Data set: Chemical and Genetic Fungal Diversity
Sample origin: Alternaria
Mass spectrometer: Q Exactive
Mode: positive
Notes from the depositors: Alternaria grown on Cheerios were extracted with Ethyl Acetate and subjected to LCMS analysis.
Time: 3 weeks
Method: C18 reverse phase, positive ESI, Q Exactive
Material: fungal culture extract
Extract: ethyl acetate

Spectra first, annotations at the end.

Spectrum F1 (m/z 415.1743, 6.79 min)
strong (>30%): 175.0387 [C10H7O3+] 177.0543 [C10H9O3+] 203.0335 [C11H7O4+] 221.0440 [C11H9O5+]
medium (5-30%): 58.0653 107.0490 [C7H7O+] 119.0853 [C9H11+] 121.0645 [C8H9O+] 149.0594 [C9H9O2+] 191.0335 [C10H7O4+] 193.0493 [C10H9O4+] 209.0440 [C10H9O5+] 222.0474
weak (<5%): 272.2085
Spectrum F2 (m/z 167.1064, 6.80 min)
strong (>30%): 79.0541 [C6H7+ (loss of C4H8O2)] 84.9595 93.0697 [C7H9+ (loss of C3H6O2)] 121.1010 125.0595 [C7H9O2+ (loss of C3H6)] 149.0958 [C10H13O+ (loss of H2O)] 167.1063 [precursor]
medium (5-30%): 67.0542 [C5H7+] 81.0697 [C6H9+ (loss of C4H6O2)] 97.0647 [C6H9O+ (loss of C4H6O)] 102.9701 107.0853 [C8H11+ (loss of C2H4O2)] 111.0438 [C6H7O2+ (loss of C4H8)] 123.0802 [C8H11O+ (loss of C2H4O)]
Spectrum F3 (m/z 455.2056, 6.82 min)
strong (>30%): 69.0699 [C5H9+] 93.0697 [C7H9+] 107.0490 [C7H7O+] 121.1010 163.1114 [C11H15O+] 167.0700 [C9H11O3+] 229.0854 [C14H13O3+] 257.0803 [C15H13O4+] 275.0909 [C15H15O5+] 301.0699 [C16H13O6+]
medium (5-30%): 95.0853 [C7H11+] 107.0854 [C8H11+] 121.0646 [C8H9O+] 149.0595 [C9H9O2+]
Spectrum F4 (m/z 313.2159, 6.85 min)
strong (>30%): 91.0541 [C7H7+] 175.1114 [C12H15O+] 227.1425 [C16H19O+ (loss of C5H10O)] 283.2050 [C20H27O+ (loss of CH2O)]
medium (5-30%): 57.0701 [C4H9+] 69.0699 [C5H9+] 81.0697 [C6H9+] 83.0854 [C6H11+] 95.0854 [C7H11+] 97.1010 [C7H13+] 149.0231 223.1478 [C17H19+ (loss of C4H10O2)] 295.2038 313.2155 [precursor]
Spectrum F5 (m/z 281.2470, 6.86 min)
strong (>30%): 55.0545 [C4H7+] 57.0701 [C4H9+] 67.0543 [C5H7+] 69.0698 [C5H9+] 81.0697 [C6H9+] 83.0854 [C6H11+] 95.0854 [C7H11+] 97.1010 [C7H13+] 109.1010 [C8H13+] 111.1167 [C8H15+] 123.1165 [C9H15+] 133.1010 [C10H13+] 245.2260 [C18H29+ (loss of 2 H2O)] 263.2365 [C18H31O+ (loss of H2O)]

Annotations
F1 (415.1743): The ion is C23H27O7+. (p = 0.95)
F2 (167.1064): Ion C10H15O2+, likely [M+H]+ of C10H14O2; structure open. (p = 0.75).
Possible structures for C10H14O2 [M+H]+ (probability): Perillic acid, C=C(C)C1CC=C(C(=O)O)CC1 (20%) | myrtenic acid, CC1(C)C2CC=C(C(=O)O)C1C2 (6%) | none of these (74%)
F3 (455.2056): The ion is C26H31O7+.
F4 (313.2159): The ion is C21H29O2+.
F5 (281.2470): The ion is C18H33O2+.
